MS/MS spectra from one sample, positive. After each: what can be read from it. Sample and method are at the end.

{"Spectrum": "S1", "PrecMz": 611.3444, "Z": "1+", "msms": {"611.3445": [100, "precursor"],"609.3104": 5,"594.3370": 23,"593.3328": [54, "C33H45N4O6+"],"469.2531": 19,"468.2475": [93, "C26H34N3O5+"],"345.1765": 12,"344.1718": 44,"343.1647": [27, "C19H23N2O4+"],"331.1664": 7,"329.1506": [9, "C18H21N2O4+"],"303.1633": 5,"301.1531": [13, "C17H21N2O3+"],"286.1594": 5,"285.1581": [9, "C17H21N2O2+"],"271.1444": [7, "C16H19N2O2+"],"211.1234": [9, "C14H15N2+"],"180.1015": [6, "C10H14NO2+"]}}
Interpretation: Ion C33H47N4O7+, likely [M+H]+ of C33H46N4O7; structure open. Retention 3.5 min.
Chance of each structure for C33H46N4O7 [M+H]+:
- CCC1C(C=C2NC(Cc3[nH]c(CC4NC(=O)C(C(C)O)=C4C)c(C)c3CCC(=O)O)=C(CCC(=O)O)C2C)NC(=O)C1C, p=6%
- CC=C1C(O)NC(Cc2[nH]c(C=c3[nH]c(=C(O)C4NC(=O)C(C)C4CC)c(C)c3CCC(=O)O)c(CCC(=O)O)c2C)C1C, p=6%
- other, p=88%

{"Spectrum": "S2", "PrecMz": 611.3441, "Z": "1+", "msms": {"611.3434": [100, "precursor"],"609.3271": 4,"595.3383": 4,"594.3378": 13,"593.3343": [37, "C33H45N4O6+"],"590.8111": 2,"486.2614": 3,"469.2545": 12,"468.2500": 44,"345.1743": 3,"344.1716": 18,"343.1637": [11, "C19H23N2O4+"],"329.1481": [3, "C18H21N2O4+"],"301.1522": 7,"285.1594": [4, "C17H21N2O2+"],"283.1447": [3, "C17H19N2O2+"],"271.1423": [3, "C16H19N2O2+"],"180.1007": [4, "C10H14NO2+"]}}
Interpretation: Ion C33H47N4O7+, likely [M+H]+ of C33H46N4O7; structure open. Likely class: Tetrapyrroles and derivatives. Retention 3.5 min.
Chance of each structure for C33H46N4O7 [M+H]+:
- CCC1C(C=C2NC(Cc3[nH]c(CC4NC(=O)C(C(C)O)=C4C)c(C)c3CCC(=O)O)=C(CCC(=O)O)C2C)NC(=O)C1C, p=6%
- CC=C1C(O)NC(Cc2[nH]c(C=c3[nH]c(=C(O)C4NC(=O)C(C)C4CC)c(C)c3CCC(=O)O)c(CCC(=O)O)c2C)C1C, p=6%
- other, p=88%

{"Spectrum": "S3", "PrecMz": 488.2388, "Z": "1+", "msms": {"488.2388": [54, "precursor"],"474.3585": 7,"470.2281": [6, "C25H32N3O6+"],"347.1464": 5,"346.1444": 22,"345.1436": [100, "C18H21N2O5+"]}}
Interpretation: Ion formula C25H34N3O7+; adduct and structure open. Retention 3.6 min.

{"Spectrum": "S4", "PrecMz": 488.2393, "Z": "1+", "msms": {"488.2402": [41, "precursor"],"474.3583": 22,"470.2297": [6, "C25H32N3O6+"],"347.1506": 7,"346.1477": 23,"345.1427": [100, "C18H21N2O5+"],"327.1284": 5,"285.1291": 5}}
Interpretation: Ion formula C25H34N3O7+; adduct and structure open. Retention 3.6 min.

{"Spectrum": "S5", "PrecMz": 496.2909, "Z": "1+", "msms": {"480.2716": [33, "C23H42N2NaO5P+•"],"479.2628": [100, "C23H41N2NaO5P+"],"462.2554": 17,"461.2520": 64,"425.2300": 12,"247.1663": 18,"221.1382": 15,"210.1167": 18,"199.1236": 11,"188.1045": [12, "C10H15NNaO+"],"177.1103": 37,"166.0894": 22,"155.0983": 15,"146.0936": [12, "C8H13NNa+"],"133.0846": 65,"124.0799": 13,"102.0676": 20,"89.0590": 65}}
Interpretation: Level 4: C23H44N3O5P | [M+Na]+. Retention 3.7 min.

{"Spectrum": "S6", "PrecMz": 446.3256, "Z": "1+", "msms": {"446.3252": [16, "precursor"],"430.3304": 31,"429.3183": 27,"428.3137": [100, "C27H42NO3+"],"427.3031": 11,"426.3000": 40,"128.0694": [10, "C6H10NO2+"]}}
Interpretation: Ion formula C27H44NO4+; adduct and structure open. Retention 3.9 min.

{"Spectrum": "S7", "PrecMz": 446.3259, "Z": "1+", "msms": {"446.3245": [9, "precursor"],"430.3259": 7,"429.3192": 27,"428.3149": [100, "C27H42NO3+"],"427.3018": 8,"426.2987": 31,"128.0695": [6, "C6H10NO2+"]}}
Interpretation: Ion formula C27H44NO4+; adduct and structure open. Likely class: Steroids and steroid derivatives. Retention 3.9 min.

{"Spectrum": "S8", "PrecMz": 446.3263, "Z": "1+", "msms": {"446.3271": [11, "precursor"],"430.3256": 4,"429.3196": 28,"428.3149": [100, "C27H42NO3+"],"427.3019": 9,"426.2988": 23,"128.0699": [9, "C6H10NO2+"]}}
Interpretation: Ion formula C27H44NO4+; adduct and structure open. Retention 3.9 min.

{"Spectrum": "S9", "PrecMz": 607.3118, "Z": "1+", "msms": {"607.3113": 24,"591.3240": 8,"590.3057": [25, "C33H42N4O6+•"],"589.2953": 29,"466.2291": 14,"465.2176": [27, "C30H29N2O3+"],"464.2185": 21,"348.2093": 9,"305.1804": [15, "C12H25N4O5+"],"305.1494": [27, "C16H21N2O4+"],"302.1557": 15,"301.1538": [100, "C17H21N2O3+"],"299.1423": [11, "C22H19O+"],"287.1387": [8, "C16H19N2O3+"],"273.1575": [12, "C16H21N2O2+"],"180.1002": [56, "C8H12N4O+•"],"173.0946": 10,"133.0838": 9}}
Interpretation: Ion C33H43N4O7+, likely [M+H]+ of C33H42N4O7; structure open. Retention 4.1 min.

{"Spectrum": "S10", "PrecMz": 607.3135, "Z": "1+", "msms": {"607.3132": [25, "precursor"],"590.3030": 33,"589.3031": [100, "C33H41N4O6+"],"465.2236": [23, "C28H33O6+"],"464.2171": [31, "C26H30N3O5+"],"421.2396": 8,"406.2131": 16,"347.1966": [9, "C19H27N2O4+"],"346.1861": [8, "C16H28NO7+"],"333.1833": [13, "C23H25O2+"],"305.1839": [26, "C17H25N2O3+"],"305.1474": [19, "C16H21N2O4+"],"302.1582": 11,"301.1549": [50, "C17H21N2O3+"],"299.1404": [17, "C20H17N3+•"],"287.1386": [10, "C16H19N2O3+"],"180.1006": [32, "C10H14NO2+"],"89.0607": 9}}
Interpretation: Ion C33H43N4O7+, likely [M+H]+ of C33H42N4O7; structure open. Likely class: Tetrapyrroles and derivatives. Retention 4.1 min.

{"Spectrum": "S11", "PrecMz": 607.3127, "Z": "1+", "msms": {"607.3123": [21, "precursor"],"591.3135": 7,"590.3051": 32,"589.3021": [100, "C33H41N4O6+"],"466.2275": 11,"465.2226": [23, "C26H31N3O5+•"],"464.2185": 25,"421.2404": 6,"407.2102": 7,"406.2224": [8, "C22H32NO6+"],"348.2061": [6, "C22H26N3O+"],"346.1886": 7,"301.1560": [16, "C20H19N3+•"],"299.1381": [22, "C17H19N2O3+"],"293.1847": [5, "C16H25N2O3+"],"291.1658": [5, "C11H23N4O5+"],"180.1007": [5, "C10H14NO2+"],"168.1013": [7, "C9H14NO2+"]}}
Interpretation: Ion C33H43N4O7+, likely [M+H]+ of C33H42N4O7; structure open. Likely class: Tetrapyrroles and derivatives. Retention 4.2 min.

{"Spectrum": "S12", "PrecMz": 607.3119, "Z": "1+", "msms": {"607.3132": [46, "precursor"],"591.3045": 9,"590.3070": [54, "C33H42N4O6+•"],"589.3038": [100, "C33H41N4O6+"],"466.2340": 9,"465.2271": [40, "C28H33O6+"],"464.2199": 36,"406.2161": 10,"346.1894": [16, "C22H24N3O+"],"301.1566": 11,"300.1383": [7, "C21H18NO+"],"299.1346": [10, "C12H19N4O5+"],"291.1670": 13,"275.1719": 9,"273.1588": [7, "C16H21N2O2+"],"180.1023": [8, "C10H14NO2+"],"168.1011": [10, "C9H14NO2+"],"166.0830": 17}}
Interpretation: Ion C33H43N4O7+, likely [M+H]+ of C33H42N4O7; structure open. Retention 4.2 min.

{"Spectrum": "S13", "PrecMz": 391.2845, "Z": "1+", "msms": {"389.2073": 6,"374.2722": 27,"373.2733": [100, "C24H37O3+"],"356.2706": [14, "C24H36O2+•"],"355.2628": [75, "C24H35O2+"],"337.2517": [13, "C24H33O+"],"310.2560": 12,"309.2555": [56, "C23H33+"],"245.1561": 13,"215.1762": 13,"202.1550": 9,"185.1208": 6,"145.1012": [7, "C11H13+"],"135.1168": 16,"133.1006": 7,"131.0826": 8,"121.1023": 7,"81.0723": 6}}
Interpretation: Level 3: C24H38O4 | [M+H]+ | 12-Ketolithocholic acid or isomer | CC(CCC(=O)O)C1CCC2C3CCC4CC(O)CCC4(C)C3CC(=O)C12C. Retention 5.0 min.

{"Spectrum": "S14", "PrecMz": 389.2684, "Z": "1+", "msms": {"387.2359": 11,"373.2705": 12,"372.2608": 29,"371.2583": [100, "C24H35O3+"],"370.2917": 17,"353.2435": 34,"342.1983": 10,"335.2397": 12,"325.2511": [51, "C23H33O+"],"309.2649": 12,"257.1551": 10,"231.1726": [17, "C16H23O+"],"213.1619": 19,"151.0799": 11,"148.1168": 11,"145.1005": [11, "C11H13+"],"119.0836": 10,"107.0824": 10}}
Interpretation: Ion formula C24H37O4+; adduct and structure open. Retention 5.1 min.
Chance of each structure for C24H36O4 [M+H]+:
- 3,12-Diketocholanic acid, CC(CCC(=O)O)C1CCC2C3CCC4CC(=O)CCC4(C)C3CC(=O)C12C, p=20%
- 3alpha-Hydroxy-12-oxo-5beta-chol-8-en-24-oic Acid, CC(CCC(=O)O)C1CCC2C3=C(CC(=O)C21C)C1(C)CCC(O)CC1CC3, p=7%
- 3alpha-Hydroxy-12-oxo-5beta-chol-8(14)-en-24-oic Acid, CC(CCC(=O)O)C1CCC2=C3CCC4CC(O)CCC4(C)C3CC(=O)C21C, p=6%
- 7,12-Dioxo-5beta-cholan-24-oic acid, CC(CCC(=O)O)C1CCC2C3C(=O)CC4CCCCC4(C)C3CC(=O)C12C, p=6%
- other, p=61%

{"Spectrum": "S15", "PrecMz": 369.2413, "Z": "1+", "msms": {"369.2403": [40, "precursor"],"367.1848": 11,"351.2317": [16, "C24H31O2+"],"333.2201": [5, "C24H29O+"],"323.2373": [11, "C23H31O+"],"269.1892": [31, "C19H25O+"],"261.1833": [6, "C17H25O2+"],"243.1732": [6, "C17H23O+"],"235.1658": 6,"189.1627": [12, "C14H21+"],"173.0953": [7, "C12H13O+"],"161.0960": [10, "C11H13O+"],"147.1160": [9, "C11H15+"],"147.0799": [12, "C10H11O+"],"135.1157": [24, "C10H15+"],"135.0791": 11,"122.0679": 6,"121.0635": [100, "C8H9O+"]}}
Interpretation: Ion formula C24H33O3+; adduct and structure open. Retention 5.5 min.

{"Spectrum": "S16", "PrecMz": 369.2418, "Z": "1+", "msms": {"369.2420": [36, "precursor"],"367.1916": 5,"351.2307": [13, "C24H31O2+"],"323.2331": 9,"270.1899": 5,"269.1899": [33, "C19H25O+"],"235.1695": [10, "C15H23O2+"],"190.1639": 4,"189.1633": [7, "C14H21+"],"187.1100": 5,"173.0956": [11, "C12H13O+"],"161.0954": [7, "C11H13O+"],"147.1162": [5, "C11H15+"],"147.0800": [9, "C10H11O+"],"135.1164": [17, "C10H15+"],"135.0797": [6, "C9H11O+"],"122.0672": 9,"121.0636": [100, "C8H9O+"]}}
Interpretation: Ion formula C24H33O3+; adduct and structure open. Likely class: Steroids and steroid derivatives. Retention 5.5 min.

{"Spectrum": "S17", "PrecMz": 369.2418, "Z": "1+", "msms": {"369.2419": [42, "precursor"],"367.1885": 6,"351.2340": 13,"323.2339": 9,"270.1906": 5,"269.1895": [19, "C19H25O+"],"261.1813": 6,"235.1701": [8, "C15H23O2+"],"217.1567": 6,"189.1633": [8, "C14H21+"],"173.0927": 9,"161.0954": [8, "C11H13O+"],"147.1162": [5, "C11H15+"],"147.0786": 10,"135.1162": [16, "C10H15+"],"135.0806": [8, "C9H11O+"],"122.0657": 6,"121.0637": [100, "C8H9O+"]}}
Interpretation: Ion C24H33O3+, likely [M+H]+ of C24H32O3; structure open. Retention 5.5 min.
Chance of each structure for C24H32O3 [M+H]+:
- CC(C=CC(=O)O)C1CCC2C3CCC4=CC(=O)C=CC4(C)C3CCC12C, p=47%
- other, p=53%

{"Spectrum": "S18", "PrecMz": 431.3122, "Z": "1+", "msms": {"431.3089": [14, "precursor"],"414.3009": 8,"413.3010": [65, "C22H41N2O5+"],"395.2896": [14, "C22H39N2O4+"],"327.2719": 21,"326.2675": [100, "C19H36NO3+"],"308.2518": 8,"299.2773": 5,"298.2708": 11,"280.2610": 18,"251.2355": [5, "C17H31O+"],"163.0716": [24, "C5H11N2O4+"],"149.1335": 4,"145.0594": [37, "C5H9N2O3+"],"116.0302": 4,"106.0489": [40, "C3H8NO3+"]}}
Interpretation: Ion C22H43N2O6+, likely [M+H]+ of C22H42N2O6; structure open. Likely class: Carboxylic acids and derivatives. Retention 5.9 min.
Chance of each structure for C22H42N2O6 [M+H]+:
- N-3-hydroxy-13-methyl-hexadecanoyl glycyl-serine, CC(C)CCCCCCCCCCCC(O)CC(=O)NCC(=O)NC(CO)C(=O)O, p=46%
- CCCCCCCCCCCCCCC(O)CC(=O)NCC(=O)NC(CO)C(=O)O (in silico), p=4%
- other, p=50%

{"Spectrum": "S19", "PrecMz": 431.3115, "Z": "1+", "msms": {"414.3067": 18,"413.2981": [70, "C22H41N2O5+"],"395.2910": [9, "C22H39N2O4+"],"327.2679": 22,"327.2270": [5, "C17H31N2O4+"],"326.2668": [100, "C19H36NO3+"],"298.2711": 16,"280.2607": 23,"251.2375": [9, "C17H31O+"],"179.0365": 4,"177.1649": 7,"163.0710": [29, "C5H11N2O4+"],"145.0595": [55, "C5H9N2O3+"],"137.0409": 6,"135.1179": 9,"121.1008": [6, "C9H13+"],"106.0477": 49,"93.0708": 6}}
Interpretation: Ion C22H43N2O6+, likely [M+H]+ of C22H42N2O6; structure open. Retention 5.9 min.
Chance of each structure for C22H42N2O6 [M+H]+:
- N-3-hydroxy-13-methyl-hexadecanoyl glycyl-serine, CC(C)CCCCCCCCCCCC(O)CC(=O)NCC(=O)NC(CO)C(=O)O, p=46%
- CCCCCCCCCCCCCCC(O)CC(=O)NCC(=O)NC(CO)C(=O)O (in silico), p=4%
- other, p=50%

{"Spectrum": "S20", "PrecMz": 283.2619, "Z": "1+", "msms": {"283.2614": [24, "precursor"],"266.2538": 30,"265.2515": [100, "C18H33O+"],"248.2432": 23,"247.2407": [96, "C18H31+"],"167.1421": [41, "C11H19O+"],"163.1460": 45,"149.1303": 46,"139.1106": [26, "C9H15O+"],"135.1164": [49, "C10H15+"],"125.0945": 33,"121.0993": 37,"111.1143": 27,"111.0796": [24, "C7H11O+"],"97.0997": 63,"95.0845": [25, "C7H11+"],"85.1002": [55, "C6H13+"],"81.0693": [22, "C6H9+"]}}
Interpretation: Ion formula C18H35O2+; adduct and structure open. Retention 6.4 min.

{"Spectrum": "S21", "PrecMz": 283.2624, "Z": "1+", "msms": {"283.2611": [27, "precursor"],"266.2557": 27,"265.2501": 78,"247.2413": [100, "C18H31+"],"177.1620": 23,"167.1423": [37, "C11H19O+"],"163.1462": 27,"153.1263": [42, "C10H17O+"],"149.1327": [36, "C11H17+"],"143.1047": 21,"139.1104": 33,"135.1151": 29,"121.1003": [33, "C9H13+"],"111.1159": [23, "C8H15+"],"97.1004": [37, "C7H13+"],"95.0849": [29, "C7H11+"],"85.0997": 34,"83.0843": [31, "C6H11+"]}}
Interpretation: Ion formula C18H35O2+; adduct and structure open. Retention 6.4 min.

{"Spectrum": "S22", "PrecMz": 283.2620, "Z": "1+", "msms": {"283.2629": [24, "precursor"],"266.2539": 31,"265.2526": [100, "C18H33O+"],"248.2451": 24,"247.2426": [83, "C18H31+"],"195.1727": [21, "C13H23O+"],"177.1625": 33,"167.1426": [38, "C11H19O+"],"163.1459": 21,"153.1268": [26, "C10H17O+"],"149.1323": [33, "C11H17+"],"139.1103": 30,"135.1149": 44,"125.0954": [36, "C8H13O+"],"121.1001": [24, "C9H13+"],"97.0640": [21, "C6H9O+"],"85.0994": 35,"83.0842": 42}}
Interpretation: Ion formula C18H35O2+; adduct and structure open. Retention 6.4 min.

{"Spectrum": "S23", "PrecMz": 319.2625, "Z": "1+", "msms": {"319.2624": [61, "precursor"],"301.2513": [10, "C21H33O+"],"245.2253": [12, "C18H29+"],"223.1678": [16, "C14H23O2+"],"219.2084": 7,"183.1358": 12,"163.1477": [7, "C12H19+"],"135.1155": [9, "C10H15+"],"133.1003": [6, "C10H13+"],"131.0838": 7,"121.1005": [11, "C9H13+"],"113.0587": [100, "C6H9O2+"],"109.0996": 7,"95.0846": [14, "C7H11+"],"95.0486": [12, "C6H7O+"],"93.0678": 7,"87.0433": [35, "C4H7O2+"],"81.0688": [13, "C6H9+"]}}
Interpretation: Ion formula C21H35O2+; adduct and structure open. Retention 6.6 min.

{"Spectrum": "S24", "PrecMz": 341.3042, "Z": "1+", "msms": {"324.2953": 22,"323.2934": [100, "C21H39O2+"],"305.2855": 32,"287.2724": [55, "C21H35+"],"161.1323": [22, "C12H17+"],"151.1458": 18,"149.1312": [22, "C11H17+"],"135.1150": 46,"133.0985": 21,"123.1153": 25,"121.0997": 51,"109.0996": 41,"107.0847": [24, "C8H11+"],"95.0846": [69, "C7H11+"],"93.0690": [30, "C7H9+"],"87.0429": [24, "C4H7O2+"],"83.0848": [24, "C6H11+"],"81.0688": [75, "C6H9+"]}}
Interpretation: Ion C21H41O3+, likely [M+H]+ of C21H40O3; structure open. Retention 6.6 min.
Chance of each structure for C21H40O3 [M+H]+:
- henicosa-12,15-diene-1,2,4-triol, CCCCCC=CCC=CCCCCCCCC(O)CC(O)CO, p=27%
- henicosa-12,15-diene-1,2,3-triol, CCCCCC=CCC=CCCCCCCCCC(O)C(O)CO, p=5%
- other, p=68%

{"Spectrum": "S25", "PrecMz": 341.3042, "Z": "1+", "msms": {"324.2982": 23,"323.2928": [100, "C21H39O2+"],"305.2840": [32, "C21H37O+"],"287.2732": [63, "C21H35+"],"161.1327": [15, "C12H17+"],"149.1304": 24,"147.1152": 15,"135.1161": [54, "C10H15+"],"133.1022": 16,"123.1150": 34,"121.0995": 54,"109.1004": [40, "C8H13+"],"107.0851": [21, "C8H11+"],"97.1002": [17, "C7H13+"],"95.0847": [59, "C7H11+"],"93.0692": [23, "C7H9+"],"83.0850": [40, "C6H11+"],"81.0690": [53, "C6H9+"]}}
Interpretation: Ion C21H41O3+, likely [M+H]+ of C21H40O3; structure open. Retention 6.6 min.
Chance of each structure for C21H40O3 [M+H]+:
- henicosa-12,15-diene-1,2,4-triol, CCCCCC=CCC=CCCCCCCCC(O)CC(O)CO, p=27%
- henicosa-12,15-diene-1,2,3-triol, CCCCCC=CCC=CCCCCCCCCC(O)C(O)CO, p=5%
- other, p=68%

{"Spectrum": "S26", "PrecMz": 341.3038, "Z": "1+", "msms": {"324.2941": 37,"323.2917": [100, "C21H39O2+"],"305.2841": [48, "C21H37O+"],"287.2727": [59, "C21H35+"],"161.1312": [18, "C12H17+"],"147.1147": 19,"135.1166": [38, "C10H15+"],"133.0986": 19,"123.1150": 26,"121.0994": 79,"109.0998": 33,"107.0846": [25, "C8H11+"],"97.1004": [18, "C7H13+"],"95.0843": [63, "C7H11+"],"93.0700": [20, "C7H9+"],"87.0427": 26,"81.0692": [45, "C6H9+"],"79.0537": [22, "C6H7+"]}}
Interpretation: Ion C21H41O3+, likely [M+H]+ of C21H40O3; structure open. Retention 6.6 min.
Chance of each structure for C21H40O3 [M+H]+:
- henicosa-12,15-diene-1,2,4-triol, CCCCCC=CCC=CCCCCCCCC(O)CC(O)CO, p=27%
- henicosa-12,15-diene-1,2,3-triol, CCCCCC=CCC=CCCCCCCCCC(O)C(O)CO, p=5%
- other, p=68%

{"Spectrum": "S27", "PrecMz": 323.2937, "Z": "1+", "msms": {"323.2937": [100, "precursor"],"321.2417": 15,"305.2828": [20, "C21H37O+"],"288.2784": 5,"287.2733": [17, "C21H35+"],"149.1318": [6, "C11H17+"],"135.1160": [13, "C10H15+"],"133.0993": 8,"121.1005": [9, "C9H13+"],"109.0999": [7, "C8H13+"],"107.0837": 5,"101.0591": [5, "C5H9O2+"],"97.0998": 7,"95.0855": [15, "C7H11+"],"93.0696": [7, "C7H9+"],"87.0431": [10, "C4H7O2+"],"83.0858": [8, "C6H11+"],"81.0696": [13, "C6H9+"]}}
Interpretation: Ion formula C21H39O2+; adduct and structure open. Possibly an in-source product of S24. Retention 6.7 min.

{"Spectrum": "S28", "PrecMz": 431.3519, "Z": "1+", "msms": {"431.3502": [77, "precursor"],"429.2854": 13,"413.3466": 14,"393.3222": 5,"370.2654": 4,"361.2647": 4,"329.2901": 4,"307.2605": 5,"287.1985": [6, "C19H27O2+"],"232.1358": 7,"231.1402": 11,"221.1128": 11,"152.0812": 13,"151.0752": [100, "C9H11O2+"],"144.9803": 4,"123.1118": 4,"111.1119": 4,"81.0702": [7, "C6H9+"]}}
Interpretation: Ion formula C28H47O3+; adduct and structure open. Retention 6.8 min.

{"Spectrum": "S29", "PrecMz": 427.3570, "Z": "1+", "msms": {"427.3565": [100, "precursor"],"410.3479": 9,"409.3441": [49, "C29H45O+"],"391.3344": [6, "C29H43+"],"215.1788": [12, "C16H23+"],"203.1800": [10, "C15H23+"],"201.1618": 12,"193.1590": [11, "C13H21O+"],"191.1055": [7, "C12H15O2+"],"189.1624": [16, "C14H21+"],"177.1626": [9, "C13H21+"],"175.1473": [15, "C13H19+"],"166.0900": 11,"165.0897": [71, "C10H13O2+"],"163.1461": 7,"159.1197": 8,"149.1322": [6, "C11H17+"],"121.0977": 9}}
Interpretation: Ion formula C29H47O2+; adduct and structure open. Retention 7.4 min.

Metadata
Species: Homo sapiens
Mass spectrometer: maXis
Study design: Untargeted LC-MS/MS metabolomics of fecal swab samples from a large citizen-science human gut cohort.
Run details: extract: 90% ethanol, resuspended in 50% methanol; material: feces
Study: AmericanGut3K dataset
